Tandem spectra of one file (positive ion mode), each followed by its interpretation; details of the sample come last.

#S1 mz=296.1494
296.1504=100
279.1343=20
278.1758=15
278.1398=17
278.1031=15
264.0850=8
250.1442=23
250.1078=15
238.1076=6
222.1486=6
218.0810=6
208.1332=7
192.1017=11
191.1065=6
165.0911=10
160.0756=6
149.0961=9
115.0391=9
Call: The ion is C15H22NO5+. Confidence 0.97. tR 3.2 min.
Fragment ions: 296.1504: C15H22NO5+ (precursor); 278.1398: C15H20NO4+ loss of H2O; 250.1442: C14H20NO3+ loss of CH2O2; 250.1078: C13H16NO4+ loss of C2H6O; 238.1076: C12H16NO4+ loss of C3H6O; 222.1486: C13H20NO2+ loss of C2H2O3; 218.0810: C12H12NO3+ loss of C3H10O2; 208.1332: C12H18NO2+ loss of C3H4O3; 192.1017: C11H14NO2+; 191.1065: C12H15O2+; 165.0911: C10H13O2+; 160.0756: C10H10NO+; 149.0961: C10H13O+; 115.0391: C5H7O3+

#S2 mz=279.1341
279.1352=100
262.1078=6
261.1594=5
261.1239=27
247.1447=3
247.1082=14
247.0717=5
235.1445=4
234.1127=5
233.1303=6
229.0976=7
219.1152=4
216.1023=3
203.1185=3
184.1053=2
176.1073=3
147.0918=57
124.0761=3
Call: The ion is C14H19N2O4+. Confidence 0.95. tR 3.0 min.
Fragment ions: 279.1352: C14H19N2O4+ (precursor); 262.1078: C14H16NO4+ loss of NH3; 261.1239: C14H17N2O3+ loss of H2O; 247.1082: C13H15N2O3+ loss of CH4O; 235.1445: C13H19N2O2+ loss of CO2; 234.1127: C13H16NO3+ loss of CH3NO; 229.0976: C13H13N2O2+ loss of CH6O2; 216.1023: C13H14NO2+ loss of CH5NO2; 203.1185: C12H15N2O+ loss of C2H4O3; 176.1073: C11H14NO+; 147.0918: C9H11N2+; 124.0761: C7H10NO+

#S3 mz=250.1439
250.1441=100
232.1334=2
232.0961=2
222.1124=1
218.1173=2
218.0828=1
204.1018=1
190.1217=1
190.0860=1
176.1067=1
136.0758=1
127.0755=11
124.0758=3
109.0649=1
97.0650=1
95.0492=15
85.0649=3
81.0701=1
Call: The ion is C14H20NO3+. Confidence 0.99. tR 2.9 min.
Fragment ions: 250.1441: C14H20NO3+ (precursor); 232.1334: C14H18NO2+ loss of H2O; 222.1124: C12H16NO3+ loss of C2H4; 218.1173: C13H16NO2+ loss of CH4O; 204.1018: C12H14NO2+ loss of C2H6O; 190.0860: C11H12NO2+ loss of C3H8O; 176.1067: C11H14NO+ loss of C3H6O2; 127.0755: C7H11O2+; 124.0758: C7H10NO+; 109.0649: C7H9O+; 95.0492: C6H7O+; 85.0649: C5H9O+; 81.0701: C6H9+

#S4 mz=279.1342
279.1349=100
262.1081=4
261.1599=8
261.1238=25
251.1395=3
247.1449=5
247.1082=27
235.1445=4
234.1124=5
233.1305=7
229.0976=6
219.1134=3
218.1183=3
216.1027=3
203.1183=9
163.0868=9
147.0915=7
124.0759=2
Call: The ion is C14H19N2O4+. Confidence 0.95. tR 3.2 min.
Fragment ions: 279.1349: C14H19N2O4+ (precursor); 262.1081: C14H16NO4+ loss of NH3; 261.1238: C14H17N2O3+ loss of H2O; 251.1395: C13H19N2O3+ loss of CO; 247.1082: C13H15N2O3+ loss of CH4O; 235.1445: C13H19N2O2+ loss of CO2; 234.1124: C13H16NO3+ loss of CH3NO; 229.0976: C13H13N2O2+ loss of CH6O2; 219.1134: C12H15N2O2+ loss of C2H4O2; 218.1183: C13H16NO2+ loss of CH3NO2; 216.1027: C13H14NO2+ loss of CH5NO2; 203.1183: C12H15N2O+ loss of C2H4O3; 163.0868: C9H11N2O+; 147.0915: C9H11N2+; 124.0759: C7H10NO+

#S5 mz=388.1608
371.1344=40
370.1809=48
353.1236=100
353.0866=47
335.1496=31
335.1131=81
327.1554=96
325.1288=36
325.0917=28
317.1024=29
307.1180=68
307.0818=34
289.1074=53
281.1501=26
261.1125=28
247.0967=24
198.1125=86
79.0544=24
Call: The ion is C17H26NO9+. Confidence 0.99. tR 3.1 min.
Fragment ions: 371.1344: C17H23O9+ loss of NH3; 353.1236: C17H21O8+ loss of H2O + NH3; 335.1131: C17H19O7+ loss of 2 H2O + NH3; 325.1288: C16H21O7+ loss of CH5NO2; 325.0917: C15H17O8+ loss of C2H9NO; 317.1024: C17H17O6+ loss of H9NO3; 307.1180: C16H19O6+ loss of CH7NO3; 307.0818: C15H15O7+ loss of C2H11NO2; 289.1074: C16H17O5+ loss of CH9NO4; 261.1125: C15H17O4+; 247.0967: C14H15O4+; 198.1125: C10H16NO3+; 79.0544: C6H7+

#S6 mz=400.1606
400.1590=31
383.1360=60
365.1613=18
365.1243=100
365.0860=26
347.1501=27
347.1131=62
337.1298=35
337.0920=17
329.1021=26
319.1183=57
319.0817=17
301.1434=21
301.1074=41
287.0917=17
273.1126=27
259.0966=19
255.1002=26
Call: C18H26NO9+; most likely C18H22O9 as [M+NH4]+. No structure assigned. Confidence 0.96. tR 3.2 min.
Fragment ions: 400.1590: C18H26NO9+ (precursor); 365.1243: C18H21O8+ loss of H2O + NH3; 347.1131: C18H19O7+ loss of 2 H2O + NH3; 337.0920: C16H17O8+ loss of C2H9NO; 329.1021: C18H17O6+ loss of H9NO3; 319.1183: C17H19O6+ loss of CH7NO3; 319.0817: C16H15O7+ loss of C2H11NO2; 301.1074: C17H17O5+ loss of CH9NO4; 287.0917: C16H15O5+; 273.1126: C16H17O4+; 259.0966: C15H15O4+

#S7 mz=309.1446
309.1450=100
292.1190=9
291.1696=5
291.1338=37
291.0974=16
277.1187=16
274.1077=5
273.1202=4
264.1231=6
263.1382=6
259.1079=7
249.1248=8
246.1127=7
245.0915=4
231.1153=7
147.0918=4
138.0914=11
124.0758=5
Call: The ion is C15H21N2O5+. Confidence 0.99. tR 3.2 min.
Fragment ions: 309.1450: C15H21N2O5+ (precursor); 292.1190: C15H18NO5+ loss of NH3; 291.1338: C15H19N2O4+ loss of H2O; 277.1187: C14H17N2O4+ loss of CH4O; 274.1077: C15H16NO4+ loss of H2O + NH3; 264.1231: C14H18NO4+ loss of CH3NO; 263.1382: C14H19N2O3+ loss of CH2O2; 259.1079: C14H15N2O3+ loss of CH6O2; 246.1127: C14H16NO3+ loss of CH5NO2; 245.0915: C13H13N2O3+ loss of C2H8O2; 147.0918: C9H11N2+; 138.0914: C8H12NO+; 124.0758: C7H10NO+

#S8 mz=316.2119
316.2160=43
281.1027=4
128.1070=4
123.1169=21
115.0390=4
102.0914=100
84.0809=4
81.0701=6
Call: C16H30NO5+; most likely C16H29NO5 as [M+H]+. No structure assigned. Class: Fatty Acyls. Confidence 0.90. tR 3.2 min.
Fragment ions: 123.1169: C9H15+; 115.0390: C5H7O3+; 102.0914: C5H12NO+; 84.0809: C5H10N+; 81.0701: C6H9+
Ranked candidates for C16H29NO5 [M+H]+: COC(=O)CCC(=O)OCCN1C(C)(C)CC(O)CC1(C)C 9%; CC1(C)CC(OC(=O)CCCC(=O)O)CC(C)(C)N1CCO (in silico) 3%; COC(=O)CCC(=O)OC1CC(C)(C)N(CCO)C(C)(C)C1 (in silico) 3%; not listed 85%

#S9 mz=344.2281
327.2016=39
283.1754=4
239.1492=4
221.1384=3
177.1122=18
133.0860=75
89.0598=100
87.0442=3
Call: C14H30O8, seen as [M+NH4]+; assigned to heptaethylene glycol, OCCOCCOCCOCCOCCOCCOCCO. Class: Organooxygen compounds. Confidence 0.96. tR 2.9 min.
Fragment ions: 327.2016: C14H31O8+ loss of NH3; 177.1122: C8H17O4+ (piece *CCOCCOCCOCCO); 133.0860: C6H13O3+ (piece *CCOCCOCCO); 89.0598: C4H9O2+ (piece *CCOCCO)
Ranked candidates for C14H30O8 [M+NH4]+: heptaethylene glycol, OCCOCCOCCOCCOCCOCCOCCO 96%; not listed 4%

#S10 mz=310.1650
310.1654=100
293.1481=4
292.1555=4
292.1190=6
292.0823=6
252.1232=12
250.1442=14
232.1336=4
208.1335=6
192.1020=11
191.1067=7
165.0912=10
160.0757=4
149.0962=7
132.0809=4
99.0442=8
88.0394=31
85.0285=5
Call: The ion is C16H24NO5+. Confidence 1.00. tR 3.2 min.
Fragment ions: 310.1654: C16H24NO5+ (precursor); 292.1555: C16H22NO4+ loss of H2O; 252.1232: C13H18NO4+ loss of C3H6O; 250.1442: C14H20NO3+ loss of C2H4O2; 232.1336: C14H18NO2+ loss of C2H6O3; 208.1335: C12H18NO2+; 192.1020: C11H14NO2+; 191.1067: C12H15O2+; 165.0912: C10H13O2+; 160.0757: C10H10NO+; 149.0962: C10H13O+; 132.0809: C9H10N+; 99.0442: C5H7O2+; 88.0394: C3H6NO2+; 85.0285: C4H5O2+

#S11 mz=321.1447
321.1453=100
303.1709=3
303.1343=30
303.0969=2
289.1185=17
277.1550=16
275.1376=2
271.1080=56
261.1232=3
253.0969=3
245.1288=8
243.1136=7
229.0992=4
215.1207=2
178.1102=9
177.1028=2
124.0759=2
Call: C16H21N2O5+; most likely C16H20N2O5 as [M+H]+. No structure assigned. Confidence 0.80. tR 3.3 min.
Fragment ions: 321.1453: C16H21N2O5+ (precursor); 303.1343: C16H19N2O4+ loss of H2O; 289.1185: C15H17N2O4+ loss of CH4O; 277.1550: C15H21N2O3+ loss of CO2; 271.1080: C15H15N2O3+ loss of CH6O2; 261.1232: C14H17N2O3+ loss of C2H4O2; 253.0969: C15H13N2O2+ loss of CH8O3; 245.1288: C14H17N2O2+ loss of C2H4O3; 243.1136: C14H15N2O2+ loss of C2H6O3; 178.1102: C10H14N2O+•

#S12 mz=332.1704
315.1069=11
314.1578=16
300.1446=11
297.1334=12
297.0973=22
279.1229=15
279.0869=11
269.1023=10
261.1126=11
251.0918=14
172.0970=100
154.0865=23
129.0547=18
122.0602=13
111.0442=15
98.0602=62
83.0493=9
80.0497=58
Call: The ion is C15H26NO7+. Confidence 0.98. tR 2.9 min.
Fragment ions: 300.1446: C14H22NO6+ loss of CH4O; 297.1334: C15H21O6+ loss of H2O + NH3; 279.1229: C15H19O5+ loss of 2 H2O + NH3; 269.1023: C13H17O6+ loss of C2H9NO; 261.1126: C15H17O4+ loss of H9NO3; 251.0918: C13H15O5+ loss of C2H11NO2; 172.0970: C8H14NO3+; 154.0865: C8H12NO2+; 129.0547: C6H9O3+; 122.0602: C7H8NO+; 111.0442: C6H7O2+; 98.0602: C5H8NO+; 83.0493: C5H7O+; 80.0497: C5H6N+

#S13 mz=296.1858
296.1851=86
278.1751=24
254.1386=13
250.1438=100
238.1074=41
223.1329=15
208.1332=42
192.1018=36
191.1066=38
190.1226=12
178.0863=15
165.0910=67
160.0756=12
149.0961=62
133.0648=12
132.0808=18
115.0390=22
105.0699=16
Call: The ion is C16H26NO4+. Confidence 1.00. tR 3.1 min.
Fragment ions: 296.1851: C16H26NO4+ (precursor); 278.1751: C16H24NO3+ loss of H2O; 254.1386: C13H20NO4+ loss of C3H6; 250.1438: C14H20NO3+ loss of C2H6O; 238.1074: C12H16NO4+ loss of C4H10; 223.1329: C13H19O3+ loss of C3H7NO; 208.1332: C12H18NO2+ loss of C4H8O2; 192.1018: C11H14NO2+; 191.1066: C12H15O2+; 190.1226: C12H16NO+; 178.0863: C10H12NO2+; 165.0910: C10H13O2+; 160.0756: C10H10NO+; 149.0961: C10H13O+; 133.0648: C9H9O+; 132.0808: C9H10N+; 115.0390: C5H7O3+; 105.0699: C8H9+

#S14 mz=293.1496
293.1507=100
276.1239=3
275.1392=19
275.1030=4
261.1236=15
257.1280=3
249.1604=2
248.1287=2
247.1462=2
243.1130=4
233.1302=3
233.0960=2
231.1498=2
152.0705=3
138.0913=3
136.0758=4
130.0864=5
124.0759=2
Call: The ion is C15H21N2O4+. Confidence 1.00. tR 3.2 min.
Fragment ions: 293.1507: C15H21N2O4+ (precursor); 276.1239: C15H18NO4+ loss of NH3; 275.1392: C15H19N2O3+ loss of H2O; 261.1236: C14H17N2O3+ loss of CH4O; 257.1280: C15H17N2O2+ loss of 2 H2O; 249.1604: C14H21N2O2+ loss of CO2; 248.1287: C14H18NO3+ loss of CH3NO; 243.1130: C14H15N2O2+ loss of CH6O2; 231.1498: C14H19N2O+ loss of CH2O3; 152.0705: C8H10NO2+; 138.0913: C8H12NO+; 136.0758: C8H10NO+; 130.0864: C6H12NO2+; 124.0759: C7H10NO+

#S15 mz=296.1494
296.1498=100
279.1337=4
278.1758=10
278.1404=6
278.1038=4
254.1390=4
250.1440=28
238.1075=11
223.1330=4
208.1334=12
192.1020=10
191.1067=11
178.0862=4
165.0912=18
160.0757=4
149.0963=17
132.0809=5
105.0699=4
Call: C15H22NO5+; most likely C15H21NO5 as [M+H]+. No structure assigned. Confidence 0.89. tR 2.9 min.
Fragment ions: 296.1498: C15H22NO5+ (precursor); 254.1390: C13H20NO4+ loss of C2H2O; 250.1440: C14H20NO3+ loss of CH2O2; 238.1075: C12H16NO4+ loss of C3H6O; 223.1330: C13H19O3+ loss of C2H3NO2; 208.1334: C12H18NO2+ loss of C3H4O3; 192.1020: C11H14NO2+; 191.1067: C12H15O2+; 178.0862: C10H12NO2+; 165.0912: C10H13O2+; 160.0757: C10H10NO+; 149.0963: C10H13O+; 132.0809: C9H10N+; 105.0699: C8H9+

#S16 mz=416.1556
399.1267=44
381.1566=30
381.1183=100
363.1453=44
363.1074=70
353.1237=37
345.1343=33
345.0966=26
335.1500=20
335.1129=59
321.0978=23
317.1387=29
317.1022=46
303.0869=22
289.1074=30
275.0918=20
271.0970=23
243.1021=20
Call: C18H26NO10+; most likely C18H22O10 as [M+NH4]+. No structure assigned. Confidence 0.98. tR 3.2 min.
Fragment ions: 381.1183: C18H21O9+ loss of H2O + NH3; 363.1074: C18H19O8+ loss of 2 H2O + NH3; 353.1237: C17H21O8+ loss of CH5NO2; 345.0966: C18H17O7+ loss of H9NO3; 335.1129: C17H19O7+ loss of CH7NO3; 321.0978: C16H17O7+ loss of C2H9NO3; 317.1022: C17H17O6+ loss of CH9NO4; 303.0869: C16H15O6+; 289.1074: C16H17O5+; 275.0918: C15H15O5+; 271.0970: C16H15O4+; 243.1021: C15H15O3+

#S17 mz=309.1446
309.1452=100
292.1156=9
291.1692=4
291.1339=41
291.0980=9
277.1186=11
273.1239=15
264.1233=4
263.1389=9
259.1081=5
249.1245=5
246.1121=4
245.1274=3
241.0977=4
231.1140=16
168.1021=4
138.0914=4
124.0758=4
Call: The ion is C15H21N2O5+. Confidence 0.99. tR 3.0 min.
Fragment ions: 309.1452: C15H21N2O5+ (precursor); 291.1339: C15H19N2O4+ loss of H2O; 277.1186: C14H17N2O4+ loss of CH4O; 273.1239: C15H17N2O3+ loss of 2 H2O; 264.1233: C14H18NO4+ loss of CH3NO; 263.1389: C14H19N2O3+ loss of CH2O2; 259.1081: C14H15N2O3+ loss of CH6O2; 249.1245: C13H17N2O3+ loss of C2H4O2; 246.1121: C14H16NO3+ loss of CH5NO2; 241.0977: C14H13N2O2+ loss of CH8O3; 168.1021: C9H14NO2+; 138.0914: C8H12NO+; 124.0758: C7H10NO+

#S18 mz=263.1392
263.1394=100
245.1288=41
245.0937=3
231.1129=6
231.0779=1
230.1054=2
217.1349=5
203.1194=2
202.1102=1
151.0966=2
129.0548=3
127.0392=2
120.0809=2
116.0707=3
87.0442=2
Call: The ion is C14H19N2O3+. Confidence 1.00. tR 3.0 min.
Fragment ions: 263.1394: C14H19N2O3+ (precursor); 245.1288: C14H17N2O2+ loss of H2O; 231.1129: C13H15N2O2+ loss of CH4O; 129.0548: C6H9O3+; 127.0392: C6H7O3+; 120.0809: C8H10N+; 116.0707: C5H10NO2+; 87.0442: C4H7O2+

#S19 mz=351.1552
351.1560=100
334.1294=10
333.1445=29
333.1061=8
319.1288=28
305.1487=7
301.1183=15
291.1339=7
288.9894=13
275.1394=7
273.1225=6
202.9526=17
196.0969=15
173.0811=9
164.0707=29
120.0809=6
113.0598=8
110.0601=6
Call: Tentative composition C17H23N2O6+. Confidence 0.75. tR 3.2 min.
Fragment ions: 351.1560: C17H23N2O6+ (precursor); 334.1294: C17H20NO6+ loss of NH3; 333.1445: C17H21N2O5+ loss of H2O; 319.1288: C16H19N2O5+ loss of CH4O; 301.1183: C16H17N2O4+ loss of CH6O2; 291.1339: C15H19N2O4+ loss of C2H4O2; 275.1394: C15H19N2O3+ loss of C2H4O3; 196.0969: C10H14NO3+; 173.0811: C8H13O4+; 164.0707: C9H10NO2+; 120.0809: C8H10N+; 113.0598: C6H9O2+; 110.0601: C6H8NO+

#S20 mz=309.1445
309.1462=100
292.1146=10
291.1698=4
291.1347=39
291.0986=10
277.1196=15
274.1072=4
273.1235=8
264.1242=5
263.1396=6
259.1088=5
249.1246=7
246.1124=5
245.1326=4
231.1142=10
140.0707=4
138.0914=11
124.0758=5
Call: The ion is C15H21N2O5+. Confidence 0.99. tR 3.1 min.
Fragment ions: 309.1462: C15H21N2O5+ (precursor); 291.1347: C15H19N2O4+ loss of H2O; 274.1072: C15H16NO4+ loss of H2O + NH3; 273.1235: C15H17N2O3+ loss of 2 H2O; 264.1242: C14H18NO4+ loss of CH3NO; 263.1396: C14H19N2O3+ loss of CH2O2; 259.1088: C14H15N2O3+ loss of CH6O2; 246.1124: C14H16NO3+ loss of CH5NO2; 140.0707: C7H10NO2+; 138.0914: C8H12NO+; 124.0758: C7H10NO+

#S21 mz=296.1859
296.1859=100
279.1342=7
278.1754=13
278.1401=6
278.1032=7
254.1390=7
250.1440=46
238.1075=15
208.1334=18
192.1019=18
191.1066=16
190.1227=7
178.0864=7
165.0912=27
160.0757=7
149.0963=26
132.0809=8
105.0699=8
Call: The ion is C16H26NO4+. Confidence 1.00. tR 3.0 min.
Fragment ions: 296.1859: C16H26NO4+ (precursor); 278.1754: C16H24NO3+ loss of H2O; 254.1390: C13H20NO4+ loss of C3H6; 250.1440: C14H20NO3+ loss of C2H6O; 238.1075: C12H16NO4+ loss of C4H10; 208.1334: C12H18NO2+ loss of C4H8O2; 192.1019: C11H14NO2+; 191.1066: C12H15O2+; 190.1227: C12H16NO+; 178.0864: C10H12NO2+; 165.0912: C10H13O2+; 160.0757: C10H10NO+; 149.0963: C10H13O+; 132.0809: C9H10N+; 105.0699: C8H9+

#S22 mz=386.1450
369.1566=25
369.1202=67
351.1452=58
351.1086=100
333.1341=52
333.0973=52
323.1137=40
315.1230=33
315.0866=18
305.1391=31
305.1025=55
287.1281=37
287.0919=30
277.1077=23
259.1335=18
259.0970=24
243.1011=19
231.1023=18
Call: C17H24NO9+; most likely C17H20O9 as [M+NH4]+. No structure assigned. Confidence 0.95. tR 3.1 min.
Fragment ions: 351.1086: C17H19O8+ loss of H2O + NH3; 333.0973: C17H17O7+ loss of 2 H2O + NH3; 315.0866: C17H15O6+ loss of H9NO3; 305.1025: C16H17O6+ loss of CH7NO3; 287.0919: C16H15O5+ loss of CH9NO4; 277.1077: C15H17O5+; 259.1335: C16H19O3+; 259.0970: C15H15O4+; 243.1011: C15H15O3+; 231.1023: C14H15O3+

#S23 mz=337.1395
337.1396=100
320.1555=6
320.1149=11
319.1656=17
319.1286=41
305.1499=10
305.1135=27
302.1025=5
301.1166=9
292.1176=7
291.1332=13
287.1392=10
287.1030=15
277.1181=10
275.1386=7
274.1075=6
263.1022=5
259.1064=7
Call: The ion is C16H21N2O6+. Confidence 0.99. tR 3.0 min.
Fragment ions: 337.1396: C16H21N2O6+ (precursor); 319.1286: C16H19N2O5+ loss of H2O; 305.1135: C15H17N2O5+ loss of CH4O; 302.1025: C16H16NO5+ loss of H2O + NH3; 292.1176: C15H18NO5+ loss of CH3NO; 291.1332: C15H19N2O4+ loss of CH2O2; 287.1030: C15H15N2O4+ loss of CH6O2; 277.1181: C14H17N2O4+ loss of C2H4O2; 275.1386: C15H19N2O3+ loss of CH2O3; 274.1075: C15H16NO4+ loss of CH5NO2; 263.1022: C13H15N2O4+ loss of C3H6O2

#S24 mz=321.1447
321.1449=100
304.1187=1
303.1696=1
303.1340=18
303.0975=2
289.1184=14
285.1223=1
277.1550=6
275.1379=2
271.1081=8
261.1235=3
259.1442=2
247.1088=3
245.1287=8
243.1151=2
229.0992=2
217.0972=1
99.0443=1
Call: The ion is C16H21N2O5+. Confidence 1.00. tR 3.0 min.
Fragment ions: 321.1449: C16H21N2O5+ (precursor); 304.1187: C16H18NO5+ loss of NH3; 303.1340: C16H19N2O4+ loss of H2O; 289.1184: C15H17N2O4+ loss of CH4O; 277.1550: C15H21N2O3+ loss of CO2; 271.1081: C15H15N2O3+ loss of CH6O2; 261.1235: C14H17N2O3+ loss of C2H4O2; 259.1442: C15H19N2O2+ loss of CH2O3; 247.1088: C13H15N2O3+ loss of C3H6O2; 245.1287: C14H17N2O2+ loss of C2H4O3; 217.0972: C12H13N2O2+; 99.0443: C5H7O2+

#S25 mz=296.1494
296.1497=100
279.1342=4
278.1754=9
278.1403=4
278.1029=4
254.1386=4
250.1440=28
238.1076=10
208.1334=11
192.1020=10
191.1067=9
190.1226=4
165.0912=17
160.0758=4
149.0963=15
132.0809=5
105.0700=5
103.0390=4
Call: C15H22NO5+; most likely C15H21NO5 as [M+H]+. No structure assigned. Confidence 0.89. tR 3.0 min.
Fragment ions: 296.1497: C15H22NO5+ (precursor); 254.1386: C13H20NO4+ loss of C2H2O; 250.1440: C14H20NO3+ loss of CH2O2; 238.1076: C12H16NO4+ loss of C3H6O; 208.1334: C12H18NO2+ loss of C3H4O3; 192.1020: C11H14NO2+; 191.1067: C12H15O2+; 190.1226: C12H16NO+; 165.0912: C10H13O2+; 160.0758: C10H10NO+; 149.0963: C10H13O+; 132.0809: C9H10N+; 105.0700: C8H9+; 103.0390: C4H7O3+

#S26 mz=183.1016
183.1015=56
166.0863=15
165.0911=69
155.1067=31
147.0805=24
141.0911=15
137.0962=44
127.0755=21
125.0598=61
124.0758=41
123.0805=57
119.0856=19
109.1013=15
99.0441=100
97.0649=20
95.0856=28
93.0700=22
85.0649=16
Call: The ion is C10H15O3+. Possibly formed in the source. Confidence 1.00. tR 3.0 min.
Fragment ions: 183.1015: C10H15O3+ (precursor); 165.0911: C10H13O2+ loss of H2O; 155.1067: C9H15O2+ loss of CO; 147.0805: C10H11O+ loss of 2 H2O; 141.0911: C8H13O2+ loss of C2H2O; 137.0962: C9H13O+ loss of CH2O2; 127.0755: C7H11O2+ loss of C3H4O; 125.0598: C7H9O2+ loss of C3H6O; 123.0805: C8H11O+ loss of C2H4O2; 119.0856: C9H11+ loss of CH2O2 + H2O; 109.1013: C8H13+ loss of C2H2O3; 99.0441: C5H7O2+ loss of C5H8O; 97.0649: C6H9O+ loss of C4H6O2; 95.0856: C7H11+ loss of C3H4O3; 93.0700: C7H9+ loss of C3H6O3; 85.0649: C5H9O+ loss of C5H6O2

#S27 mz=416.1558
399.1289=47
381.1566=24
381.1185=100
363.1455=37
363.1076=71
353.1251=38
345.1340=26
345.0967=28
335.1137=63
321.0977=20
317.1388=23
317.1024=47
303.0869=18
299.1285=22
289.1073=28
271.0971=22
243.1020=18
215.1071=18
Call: C18H26NO10+; most likely C18H22O10 as [M+NH4]+. No structure assigned. Confidence 0.98. tR 3.0 min.
Fragment ions: 399.1289: C18H23O10+ loss of NH3; 381.1185: C18H21O9+ loss of H2O + NH3; 363.1076: C18H19O8+ loss of 2 H2O + NH3; 345.0967: C18H17O7+ loss of H9NO3; 335.1137: C17H19O7+ loss of CH7NO3; 321.0977: C16H17O7+ loss of C2H9NO3; 317.1024: C17H17O6+ loss of CH9NO4; 303.0869: C16H15O6+; 289.1073: C16H17O5+; 271.0971: C16H15O4+; 243.1020: C15H15O3+; 215.1071: C14H15O2+

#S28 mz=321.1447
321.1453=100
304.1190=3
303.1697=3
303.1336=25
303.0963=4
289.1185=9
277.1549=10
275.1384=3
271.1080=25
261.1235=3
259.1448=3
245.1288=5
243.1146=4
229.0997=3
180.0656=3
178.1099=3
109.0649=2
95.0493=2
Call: The ion is C16H21N2O5+. Confidence 1.00. tR 3.1 min.
Fragment ions: 321.1453: C16H21N2O5+ (precursor); 304.1190: C16H18NO5+ loss of NH3; 303.1336: C16H19N2O4+ loss of H2O; 289.1185: C15H17N2O4+ loss of CH4O; 277.1549: C15H21N2O3+ loss of CO2; 275.1384: C15H19N2O3+ loss of CH2O2; 271.1080: C15H15N2O3+ loss of CH6O2; 261.1235: C14H17N2O3+ loss of C2H4O2; 259.1448: C15H19N2O2+ loss of CH2O3; 245.1288: C14H17N2O2+ loss of C2H4O3; 180.0656: C9H10NO3+; 178.1099: C10H14N2O+•; 109.0649: C7H9O+; 95.0493: C6H7O+

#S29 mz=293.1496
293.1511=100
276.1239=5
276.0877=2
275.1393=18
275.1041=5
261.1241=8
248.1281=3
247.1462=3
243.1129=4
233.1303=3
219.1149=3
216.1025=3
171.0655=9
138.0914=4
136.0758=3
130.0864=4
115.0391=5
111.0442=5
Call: The ion is C15H21N2O4+. Confidence 1.00. tR 3.1 min.
Fragment ions: 293.1511: C15H21N2O4+ (precursor); 276.1239: C15H18NO4+ loss of NH3; 275.1393: C15H19N2O3+ loss of H2O; 261.1241: C14H17N2O3+ loss of CH4O; 248.1281: C14H18NO3+ loss of CH3NO; 243.1129: C14H15N2O2+ loss of CH6O2; 216.1025: C13H14NO2+ loss of C2H7NO2; 171.0655: C8H11O4+; 138.0914: C8H12NO+; 136.0758: C8H10NO+; 130.0864: C6H12NO2+; 115.0391: C5H7O3+; 111.0442: C6H7O2+

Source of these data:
Mass spectrometer: Q Exactive
Study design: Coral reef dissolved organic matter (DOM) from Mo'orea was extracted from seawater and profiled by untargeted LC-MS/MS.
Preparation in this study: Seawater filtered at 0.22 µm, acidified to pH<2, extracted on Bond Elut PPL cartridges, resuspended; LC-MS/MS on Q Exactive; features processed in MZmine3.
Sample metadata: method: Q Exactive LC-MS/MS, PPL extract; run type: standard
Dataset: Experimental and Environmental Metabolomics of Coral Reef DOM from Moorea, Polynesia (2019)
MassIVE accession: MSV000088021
